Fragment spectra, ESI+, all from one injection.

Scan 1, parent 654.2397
{107.050, 100%} (C7H7O+);{127.039, 11%} (C6H7O3+);{103.040, 10%} (C4H7O3+);{307.103, 8%} (C12H19O9+);{85.029, 7%} (C4H5O2+);{108.053, 7%};{163.060, 7%} (C6H11O5+);{413.145, 6%} (C19H25O10+);{145.050, 5%} (C6H9O4+);{99.045, 3%}.
-> C30H40NO15+; most likely C30H36O15 as [M+NH4]+. No structure assigned. Eluted at 752 s.

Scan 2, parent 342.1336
{342.137, 100%} (C19H20NO5+ (precursor));{137.060, 53%} (C8H9O2+);{95.086, 27%} (C7H11+);{314.141, 22%} (C18H20NO4+ (loss of CO));{307.190, 17%};{324.215, 16%};{325.108, 16%} (C19H17O5+ (loss of NH3));{67.055, 15%} (C5H7+);{107.086, 14%} (C8H11+);{93.070, 14%} (C7H9+);{163.076, 14%} (C10H11O2+ (loss of C9H9NO3));{81.070, 13%} (C6H9+);{325.198, 12%};{57.034, 8%} (C3H5O+);{83.050, 8%} (C5H7O+);{109.065, 8%} (C7H9O+);{69.034, 7%} (C4H5O+);{85.029, 7%} (C4H5O2+);{106.050, 7%} (C3H8NO3+);{91.055, 7%} (C7H7+);{119.086, 7%} (C9H11+);{167.071, 7%} (C9H11O3+ (loss of C10H9NO2)).
-> The ion is best explained as C19H20NO5+. Eluted at 753 s.

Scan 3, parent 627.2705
{177.055, 100%} (C10H9O3+);{314.139, 90%} (C18H20NO4+);{121.065, 49%} (C8H9O+);{145.029, 38%} (C9H5O2+);{315.142, 18%};{178.058, 10%};{117.034, 5%} (C8H5O+);{93.071, 5%} (C7H9+);{122.069, 4%};{146.032, 3%}.
-> Composition C36H39N2O8+; not identified further. Eluted at 754 s.

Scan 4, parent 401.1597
{401.160, 100%} (C22H25O7+ (precursor));{181.050, 43%} (C9H9O4+);{219.102, 20%} (C13H15O3+ (loss of C9H10O4));{167.071, 19%} (C9H11O3+);{187.076, 18%} (C12H11O2+);{159.081, 17%} (C11H11O+);{221.081, 13%} (C12H13O4+ (loss of C10H12O3));{181.086, 9%} (C10H13O3+);{131.086, 8%} (C10H11+);{144.057, 7%} (C10H8O+•);{161.060, 6%} (C10H9O2+);{133.065, 5%} (C9H9O+);{182.053, 5%};{119.086, 5%} (C9H11+);{177.055, 4%} (C10H9O3+);{141.070, 4%} (C11H9+);{129.070, 4%} (C10H9+);{193.087, 3%} (C11H13O3+);{91.055, 3%} (C7H7+);{157.066, 3%} (C11H9O+);{160.084, 3%};{105.070, 3%} (C8H9+).
-> C22H25O7+; most likely C22H24O7 as [M+H]+. No structure assigned. Eluted at 755 s.

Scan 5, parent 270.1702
{121.065, 100%} (C8H9O+ (loss of C6H15NO3));{138.092, 24%} (C8H12NO+ (loss of C6H12O3));{252.160, 22%} (C14H22NO3+ (loss of H2O));{225.102, 11%};{93.070, 9%} (C7H9+ (loss of C7H15NO4));{122.069, 8%};{69.071, 8%} (C5H9+);{234.149, 6%};{126.055, 6%} (C6H8NO2+ (loss of C8H16O2));{91.055, 5%} (C7H7+ (loss of C7H17NO4));{211.076, 5%};{253.163, 4%};{164.071, 4%};{81.070, 3%};{95.050, 3%};{95.086, 3%};{79.055, 3%}.
-> Composition C14H24NO4+; not identified further. Eluted at 755 s.

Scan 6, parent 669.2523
{669.253, 100%} (C33H42NaO13+ (precursor));{189.053, 26%} (C9H10NaO3+);{442.162, 12%} (C22H27NaO8+•);{427.138, 9%} (C21H24NaO8+);{190.057, 3%};{205.048, 3%} (C9H10NaO4+);{443.166, 2%};{428.143, 2%};{137.061, 2%} (C8H9O2+).
-> C33H42NaO13+; most likely C33H42O13 as [M+Na]+. No structure assigned. Eluted at 758 s.
Candidates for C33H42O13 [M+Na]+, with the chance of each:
- 13% COc1cc(CC2COC(c3cc(OC)c(OC(CO)C(O)c4cc(OC)c(O)c(OC)c4)c(OC)c3)C2CO)cc(OC)c1O (in silico)
- 87% other

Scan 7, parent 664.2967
{191.071, 100%} (C11H11O3+);{73.029, 76%} (C3H5O2+);{419.171, 38%} (C22H27O8+);{209.081, 37%} (C11H13O4+);{181.050, 34%} (C9H9O4+);{131.049, 17%} (C9H7O+);{163.076, 14%} (C10H11O2+);{167.071, 11%} (C9H11O3+);{177.055, 11%} (C10H9O3+);{149.060, 11%} (C9H9O2+);{401.160, 10%} (C22H25O7+);{420.175, 10%};{103.055, 10%} (C8H7+);{193.087, 10%} (C11H13O3+);{383.150, 9%} (C22H23O6+);{192.074, 9%};{161.060, 7%} (C10H9O2+);{148.052, 7%};{387.144, 7%} (C21H23O7+);{121.065, 6%} (C8H9O+);{181.085, 6%};{89.060, 6%} (C4H9O2+).
-> C33H46NO13+; most likely C33H42O13 as [M+NH4]+. No structure assigned. Eluted at 759 s.

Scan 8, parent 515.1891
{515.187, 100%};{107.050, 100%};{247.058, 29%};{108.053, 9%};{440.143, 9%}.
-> Unassigned. Eluted at 759 s.

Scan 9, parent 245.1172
{245.117, 100%} (C15H17O3+ (precursor));{201.091, 71%} (C13H13O2+ (loss of C2H4O));{121.065, 43%} (C8H9O+ (loss of C7H8O2));{151.076, 22%} (C9H11O2+ (loss of C6H6O));{137.060, 18%} (C8H9O2+ (loss of C7H8O));{91.055, 17%} (C7H7+ (loss of C8H10O3));{202.095, 12%};{93.070, 10%} (C7H9+ (loss of C8H8O3));{107.050, 7%} (C7H7O+ (loss of C8H10O2));{227.107, 7%} (C15H15O2+ (loss of H2O));{103.054, 4%} (C8H7+ (loss of C7H10O3));{122.068, 4%};{85.029, 3%} (C4H5O2+ (loss of C11H12O));{142.032, 3%};{81.034, 3%} (C5H5O+ (loss of C10H12O2)).
-> Composition C15H17O3+; not identified further. Eluted at 759 s.

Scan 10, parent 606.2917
{167.071, 100%} (C9H11O3+);{137.060, 75%} (C8H9O2+);{359.150, 45%} (C20H23O6+);{341.140, 24%} (C20H21O5+);{373.167, 15%} (C21H25O6+);{391.174, 15%};{219.102, 15%} (C13H15O3+);{360.152, 12%};{193.086, 11%} (C11H13O3+);{291.102, 11%};{189.092, 10%} (C12H13O2+);{168.075, 10%};{163.076, 10%} (C10H11O2+);{131.049, 9%} (C9H7O+);{248.084, 9%};{399.181, 8%};{151.076, 8%} (C9H11O2+);{201.091, 8%};{187.075, 5%} (C12H11O2+);{323.128, 5%};{175.075, 5%} (C11H11O2+);{355.156, 5%} (C21H23O5+).
-> C31H44NO11+; most likely C31H40O11 as [M+NH4]+. No structure assigned. Eluted at 759 s.

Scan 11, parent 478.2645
{213.149, 100%} (C12H21O3+);{195.139, 100%} (C12H19O2+);{135.117, 88%} (C10H15+);{93.071, 56%} (C7H9+);{95.086, 51%} (C7H11+);{177.128, 50%} (C12H17O+);{85.029, 42%} (C4H5O2+);{127.039, 35%} (C6H7O3+);{81.071, 35%} (C6H9+);{341.114, 33%};{159.042, 25%};{121.065, 24%} (C8H9O+);{133.102, 24%} (C10H13+);{109.029, 24%} (C6H5O2+);{159.117, 23%} (C12H15+);{257.175, 22%} (C14H25O4+);{107.086, 22%} (C8H11+);{107.050, 22%} (C7H7O+);{425.181, 21%};{105.019, 21%} (C3H5O4+);{206.045, 20%};{97.029, 19%} (C5H5O2+).
-> C22H40NO10+; most likely C22H36O10 as [M+NH4]+. No structure assigned. Eluted at 760 s.

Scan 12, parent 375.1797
{137.060, 100%} (C8H9O2+);{167.071, 47%} (C9H11O3+);{163.076, 29%} (C10H11O2+);{357.172, 11%} (C21H25O5+ (loss of H2O));{131.050, 10%} (C9H7O+);{107.050, 10%} (C7H7O+);{138.063, 9%};{151.076, 8%} (C9H11O2+);{103.055, 7%} (C8H7+);{325.144, 7%} (C20H21O4+ (loss of CH6O2));{168.074, 5%};{175.076, 5%} (C11H11O2+);{375.182, 5%} (C21H27O6+ (precursor));{164.079, 5%};{358.173, 4%};{135.081, 4%} (C9H11O+);{79.055, 4%} (C6H7+);{91.055, 4%} (C7H7+);{133.065, 4%} (C9H9O+);{120.066, 3%};{105.070, 3%} (C8H9+);{193.087, 3%} (C11H13O3+ (loss of C10H14O3)).
-> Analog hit: Secoisolariciresinol | COc1cc(CC(CO)C(CO)Cc2ccc(O)c(OC)c2)ccc1O | [M+H-H2O]+ | delta +30.0106 | +CH2O. Ion formula C21H27O6+. The scaffold is a hypothesis. Eluted at 760 s.

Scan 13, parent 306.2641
{306.264, 100%} (C16H36NO4+ (precursor));{244.228, 40%} (C14H30NO2+ (loss of C2H6O2));{200.201, 17%} (C12H26NO+ (loss of C4H10O3));{70.066, 14%} (C4H8N+);{245.231, 10%};{146.118, 8%} (C7H16NO2+ (loss of C9H20O2));{132.102, 8%} (C6H14NO2+ (loss of C10H22O2));{88.076, 8%} (C4H10NO+);{102.092, 3%} (C5H12NO+);{71.086, 3%} (C5H11+);{201.205, 3%};{57.071, 3%} (C4H9+);{156.175, 2%} (C10H22N+ (loss of C6H14O4));{289.179, 2%};{84.081, 2%} (C5H10N+);{86.097, 2%} (C5H12N+);{219.174, 2%}.
-> Composition C16H36NO4+; not identified further. Eluted at 761 s.

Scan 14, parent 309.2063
{309.204, 100%} (C18H29O4+ (precursor));{81.071, 88%} (C6H9+);{291.196, 88%} (C18H27O3+ (loss of H2O));{123.081, 40%} (C8H11O+ (loss of C10H18O3));{109.065, 37%} (C7H9O+);{93.071, 37%} (C7H9+);{125.096, 34%} (C8H13O+ (loss of C10H16O3));{273.185, 33%} (C18H25O2+ (loss of 2 H2O));{79.055, 32%} (C6H7+);{67.055, 29%} (C5H7+);{95.086, 26%} (C7H11+);{95.050, 25%} (C6H7O+);{292.199, 25%};{107.086, 24%} (C8H11+);{69.071, 21%} (C5H9+);{121.102, 20%} (C9H13+ (loss of C9H16O4));{91.055, 19%} (C7H7+);{119.086, 17%} (C9H11+ (loss of C9H18O4));{105.070, 17%} (C8H9+);{97.065, 15%} (C6H9O+);{99.081, 15%} (C6H11O+);{131.086, 15%} (C10H11+ (loss of C8H18O4)).
-> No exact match. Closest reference: FA 18:2;O3 ([M+H-2H2O]+ 293.2111), shifted by +15.9949 (+O). Ion formula C18H29O4+. The link is tentative. Eluted at 761 s.

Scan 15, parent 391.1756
{149.024, 100%} (C8H5O3+);{137.060, 98%} (C8H9O2+);{183.066, 74%} (C9H11O4+);{167.071, 60%} (C9H11O3+);{123.045, 28%} (C7H7O2+);{373.165, 20%} (C21H25O6+ (loss of H2O));{167.034, 16%} (C8H7O4+);{341.139, 16%};{203.107, 15%} (C13H15O2+ (loss of C8H12O5));{71.086, 14%} (C5H11+);{391.176, 13%} (C21H27O7+ (precursor));{109.102, 12%} (C8H13+);{163.075, 10%} (C10H11O2+);{151.076, 9%} (C9H11O2+);{175.076, 9%} (C11H11O2+);{189.092, 9%} (C12H13O2+);{153.055, 8%} (C8H9O3+);{131.050, 8%} (C9H7O+);{153.128, 8%} (C10H17O+);{138.063, 8%};{57.071, 8%} (C4H9+);{179.071, 8%} (C10H11O3+).
-> C21H27O7+; most likely C21H26O7 as [M+H]+. No structure assigned. Eluted at 761 s.

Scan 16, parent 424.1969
{245.118, 100%} (C15H17O3+ (loss of C6H13NO5));{121.065, 40%} (C8H9O+);{151.076, 24%} (C9H11O2+);{246.121, 22%};{137.060, 18%} (C8H9O2+);{85.029, 11%} (C4H5O2+);{93.070, 4%};{122.069, 4%};{107.050, 4%};{97.029, 3%}.
-> C21H30NO8+; most likely C21H26O8 as [M+NH4]+. No structure assigned. Eluted at 762 s.

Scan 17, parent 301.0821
{301.082, 100%} (C15H13N2O5+ (precursor));{257.056, 30%} (C13H9N2O4+ (loss of C2H4O));{240.054, 27%} (C13H8N2O3+•);{227.128, 11%};{258.061, 7%};{283.154, 7%};{286.058, 7%};{95.086, 6%};{241.057, 6%};{268.049, 6%} (C14H8N2O4+•);{81.071, 6%};{163.112, 5%};{184.064, 5%} (C11H8N2O+•);{135.117, 5%};{107.086, 5%};{93.071, 4%} (C7H9+);{212.058, 3%} (C12H8N2O2+•);{145.101, 3%};{67.055, 3%} (C5H7+);{79.055, 3%} (C6H7+);{135.081, 3%};{265.180, 3%}.
-> C15H13N2O5+; most likely C15H12N2O5 as [M+H]+. No structure assigned. Eluted at 763 s.
Candidates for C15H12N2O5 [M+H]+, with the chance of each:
- 10% COc1cc2nc3ccc(C(=O)O)cn3c(=O)c2cc1OC
- 90% other

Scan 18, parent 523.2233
{107.050, 100%} (C7H7O+);{188.071, 60%} (C11H10NO2+);{417.182, 38%} (C25H25N2O4+ (loss of C7H6O));{294.113, 36%} (C18H16NO3+);{130.066, 32%} (C9H8N+);{400.155, 19%} (C25H22NO4+ (loss of C7H9NO));{311.139, 18%} (C18H19N2O3+);{146.060, 12%} (C9H8NO+);{418.185, 12%};{523.224, 11%} (C32H31N2O5+ (precursor));{234.092, 8%} (C16H12NO+);{295.116, 7%};{189.074, 7%};{108.053, 7%};{401.159, 6%};{312.143, 3%}.
-> C32H31N2O5+; most likely C32H30N2O5 as [M+H]+. No structure assigned. Eluted at 764 s.

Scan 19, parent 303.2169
{95.086, 100%} (C7H11+);{249.185, 73%} (C16H25O2+ (loss of 3 H2O));{267.196, 61%} (C16H27O3+ (loss of 2 H2O));{81.071, 60%} (C6H9+);{93.071, 44%} (C7H9+);{67.055, 43%} (C5H7+);{69.071, 39%} (C5H9+);{135.117, 34%} (C10H15+ (loss of C6H16O5));{113.097, 33%} (C7H13O+ (loss of C9H18O4));{121.102, 32%} (C9H13+ (loss of C7H18O5));{107.086, 30%} (C8H11+ (loss of C8H20O5));{133.102, 27%} (C10H13+ (loss of C6H18O5));{109.102, 27%} (C8H13+ (loss of C8H18O5));{83.086, 26%} (C6H11+);{285.206, 26%};{79.055, 25%} (C6H7+);{231.175, 23%} (C16H23O+ (loss of H8O4));{119.086, 20%} (C9H11+ (loss of C7H20O5));{91.055, 20%} (C7H7+);{250.189, 19%};{125.096, 19%} (C8H13O+ (loss of C8H18O4));{99.081, 17%} (C6H11O+).
-> C16H31O5+; most likely C16H30O5 as [M+H]+. No structure assigned. Eluted at 765 s.

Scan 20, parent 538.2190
{506.194, 100%} (C27H28N3O7+ (loss of CH4O));{166.087, 62%} (C9H12NO2+);{138.092, 39%} (C8H12NO+);{507.197, 30%};{110.097, 24%} (C7H12N+);{172.039, 23%} (C10H6NO2+);{538.219, 19%} (C28H32N3O8+ (precursor));{293.093, 17%} (C17H13N2O3+);{325.119, 15%} (C18H17N2O4+);{120.081, 14%} (C8H10N+);{190.050, 14%} (C10H8NO3+);{265.098, 13%} (C16H13N2O2+);{96.081, 12%} (C6H10N+);{341.113, 12%} (C15H19NO8+•);{353.114, 11%} (C19H17N2O5+ (loss of C9H15NO3));{204.066, 11%} (C11H10NO3+);{108.081, 8%} (C7H10N+);{335.102, 8%};{136.076, 8%} (C8H10NO+);{137.060, 8%} (C8H9O2+);{237.103, 8%} (C15H13N2O+);{279.112, 8%}.
-> C28H32N3O8+; most likely C28H31N3O8 as [M+H]+. No structure assigned. Eluted at 765 s.

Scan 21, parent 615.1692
{615.170, 100%} (C28H32NaO14+ (precursor));{107.050, 89%} (C7H7O+);{247.058, 47%} (C11H12NaO5+);{285.059, 40%} (C10H14NaO8+);{85.029, 9%} (C4H5O2+);{108.053, 7%};{391.101, 6%} (C17H20NaO9+);{127.039, 6%} (C6H7O3+);{248.061, 6%};{509.128, 5%} (C21H26NaO13+ (loss of C7H6O));{286.062, 5%};{101.024, 4%} (C4H5O3+);{97.029, 4%} (C5H5O2+);{69.034, 3%};{109.029, 3%};{145.050, 3%}.
-> C28H32NaO14+; most likely C28H32O14 as [M+Na]+. No structure assigned. Eluted at 765 s.

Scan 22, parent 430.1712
{85.029, 100%} (C4H5O2+);{127.039, 82%} (C6H7O3+);{145.050, 53%} (C6H9O4+);{105.019, 42%} (C3H5O4+);{109.029, 40%} (C6H5O2+);{97.029, 38%} (C5H5O2+);{231.050, 30%} (C9H11O7+ (loss of C10H17NO3));{87.008, 29%} (C3H3O3+);{69.034, 28%} (C4H5O+);{159.029, 28%} (C6H7O5+);{81.034, 26%} (C5H5O+);{99.045, 20%} (C5H7O2+);{73.029, 11%} (C3H5O2+);{248.077, 10%};{189.091, 7%} (C12H13O2+);{249.060, 7%};{108.045, 7%} (C6H6NO+);{430.172, 6%} (C19H28NO10+ (precursor));{55.019, 6%} (C3H3O+);{128.043, 6%};{231.101, 5%};{147.029, 5%} (C5H7O5+).
-> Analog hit: a known compound | Cc1cc(OC2OC(COC(=O)CC(=O)O)C(O)C(O)C2O)c(C(C)C)cc1O | [M+NH4]+ | delta -2.0157 | -H2. Formula C19H24O10, [M+NH4]+. Eluted at 767 s.

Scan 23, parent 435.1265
{435.127, 100%} (C19H24NaO10+ (precursor));{391.137, 15%} (C18H24NaO8+ (loss of CO2));{349.127, 4%} (C16H22NaO7+ (loss of C3H2O3));{392.139, 4%};{271.043, 2%} (C9H12NaO8+ (loss of C10H12O2));{227.053, 1%} (C8H12NaO6+);{350.130, 1%};{186.066, 1%}.
-> C19H24NaO10+; most likely C19H24O10 as [M+Na]+. No structure assigned. Eluted at 767 s.
Candidates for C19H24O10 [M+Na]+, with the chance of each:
- 45% C=CCc1ccc(OC2OC(COC(=O)CC(=O)O)C(O)C(O)C2O)c(OC)c1
- 55% other

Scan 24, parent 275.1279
{137.060, 100%} (C8H9O2+ (loss of C8H10O2));{151.076, 86%} (C9H11O2+ (loss of C7H8O2));{275.129, 36%} (C16H19O4+ (precursor));{91.055, 14%} (C7H7+ (loss of C9H12O4));{152.079, 10%};{138.063, 10%};{119.050, 8%} (C8H7O+ (loss of C8H12O3));{93.071, 6%} (C7H9+ (loss of C9H10O4));{105.070, 5%} (C8H9+ (loss of C8H10O4));{123.081, 5%} (C8H11O+ (loss of C8H8O3));{139.076, 5%} (C8H11O2+ (loss of C8H8O2));{136.052, 5%};{133.102, 4%} (C10H13+ (loss of C6H6O4));{119.086, 4%} (C9H11+ (loss of C7H8O4));{95.086, 4%};{147.117, 4%};{95.050, 4%};{81.071, 3%}.
-> Composition C16H19O4+; not identified further. Eluted at 767 s.

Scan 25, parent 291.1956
{291.196, 100%} (C18H27O3+ (precursor));{273.185, 30%} (C18H25O2+ (loss of H2O));{91.055, 20%} (C7H7+);{81.071, 17%} (C6H9+);{93.070, 15%} (C7H9+ (loss of C11H18O3));{149.096, 14%} (C10H13O+ (loss of C8H14O2));{119.086, 14%} (C9H11+ (loss of C9H16O3));{167.071, 14%};{131.086, 13%} (C10H11+ (loss of C8H16O3));{145.101, 12%} (C11H13+ (loss of C7H14O3));{105.070, 11%} (C8H9+ (loss of C10H18O3));{107.050, 11%} (C7H7O+ (loss of C11H20O2));{79.055, 11%} (C6H7+);{109.065, 11%} (C7H9O+ (loss of C11H18O2));{219.138, 10%} (C14H19O2+ (loss of C4H8O));{107.086, 10%} (C8H11+ (loss of C10H16O3));{95.086, 9%} (C7H11+ (loss of C11H16O3));{67.055, 9%};{121.065, 9%} (C8H9O+ (loss of C10H18O2));{117.070, 8%} (C9H9+ (loss of C9H18O3));{173.133, 8%} (C13H17+ (loss of C5H10O3));{161.096, 8%} (C11H13O+ (loss of C7H14O2)).
-> Level 3: related to the [M+H-H2O]+ ion of FA 18:4+1O, CCC=CCC1C(=O)C=CC1CCCCCCCC(=O)O, with +O (+15.9949 Da). Ion formula C18H27O3+. Treat the relationship as a lead only. Eluted at 768 s.

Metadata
Sample origin: Cyrtopodium glutiniferum
MS platform: Q Exactive Plus
Preparation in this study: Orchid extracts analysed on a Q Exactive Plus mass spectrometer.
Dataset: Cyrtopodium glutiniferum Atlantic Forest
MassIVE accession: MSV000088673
